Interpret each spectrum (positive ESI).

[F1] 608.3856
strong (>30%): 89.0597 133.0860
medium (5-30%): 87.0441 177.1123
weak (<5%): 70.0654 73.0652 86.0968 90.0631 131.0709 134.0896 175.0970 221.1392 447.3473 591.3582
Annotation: Tentative: HO-PEG13-OH (C26H54O14, [M+NH4]+), OCCOCCOCCOCCOCCOCCOCCOCCOCCOCCOCCOCCOCCO, or a close isomer. RT = 2.2 min.
Assigned peaks: 221.1392 C10H21O5+ | 177.1123 C8H17O4+ | 133.0860 C6H13O3+ | 89.0597 C4H9O2+ | 87.0441 C4H7O2+ | 73.0652 C4H9O+

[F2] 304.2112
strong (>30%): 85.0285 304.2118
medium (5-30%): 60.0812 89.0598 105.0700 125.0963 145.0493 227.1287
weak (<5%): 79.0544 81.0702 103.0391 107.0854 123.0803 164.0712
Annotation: Lipid: CAR 8:0;O (C15H29NO5, [M+H]+). Only the carbons, unsaturation and extra oxygens of the chain are known. RT = 2.1 min.
Assigned peaks: 304.2118 C15H30NO5+ precursor | 227.1287 C12H19O4+ loss of C3H11NO | 145.0493 C6H9O4+ | 125.0963 C8H13O+ | 105.0700 C8H9+ | 89.0598 C4H9O2+ | 85.0285 C4H5O2+ | 60.0812 C3H10N+

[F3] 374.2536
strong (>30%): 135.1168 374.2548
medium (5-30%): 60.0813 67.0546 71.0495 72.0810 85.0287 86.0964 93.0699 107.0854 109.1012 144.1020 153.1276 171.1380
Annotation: [M+H]+ of CAR 12:1;O2, C19H35NO6 (rule-based lipid annotation). RT = 2.2 min.
Assigned peaks: 374.2548 C19H36NO6+ precursor | 171.1380 C10H19O2+ | 153.1276 C10H17O+ | 144.1020 C7H14NO2+ | 135.1168 C10H15+ | 109.1012 C8H13+ | 107.0854 C8H11+ | 93.0699 C7H9+ | 86.0964 C5H12N+ | 85.0287 C4H5O2+ | 72.0810 C4H10N+ | 71.0495 C4H7O+ | 67.0546 C5H7+ | 60.0813 C3H10N+

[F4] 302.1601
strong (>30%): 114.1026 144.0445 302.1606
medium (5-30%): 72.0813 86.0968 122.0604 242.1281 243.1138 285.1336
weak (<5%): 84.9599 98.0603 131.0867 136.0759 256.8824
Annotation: Ion C15H20N5O2+, likely [M+H]+ of C15H19N5O2; structure open. Likely class: Indoles and derivatives. Estimated probability 0.94. RT = 2.2 min.
Ranked candidates for C15H19N5O2 [M+H]+: N=C(N)NCCCCNC(=O)C(=O)c1c[nH]c2ccccc12 (in silico): 0.19 | not listed: 0.81
Assigned peaks: 302.1606 C15H20N5O2+ precursor | 285.1336 C15H17N4O2+ loss of NH3 | 243.1138 C14H15N2O2+ loss of CH5N3 | 242.1281 C14H16N3O+ loss of CH4N2O | 144.0445 C9H6NO+ | 122.0604 C7H8NO+ | 114.1026 C5H12N3+ | 86.0968 C5H12N+ | 72.0813 C4H10N+

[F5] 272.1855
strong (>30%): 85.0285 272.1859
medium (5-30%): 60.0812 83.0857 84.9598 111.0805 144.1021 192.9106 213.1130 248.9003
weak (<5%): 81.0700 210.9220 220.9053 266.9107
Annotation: Lipid: CAR 7:1 (C14H25NO4, [M+H]+). RT = 2.1 min.
Assigned peaks: 272.1859 C14H26NO4+ precursor | 213.1130 C11H17O4+ loss of C3H9N | 144.1021 C7H14NO2+ | 111.0805 C7H11O+ | 85.0285 C4H5O2+ | 83.0857 C6H11+ | 60.0812 C3H10N+

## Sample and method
Source given for the study: environmental samples
Mass spectrometer: Q Exactive
Preparation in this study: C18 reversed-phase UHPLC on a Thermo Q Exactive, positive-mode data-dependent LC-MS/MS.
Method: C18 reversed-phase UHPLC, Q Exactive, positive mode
Study: EMP 500 Metabolomics
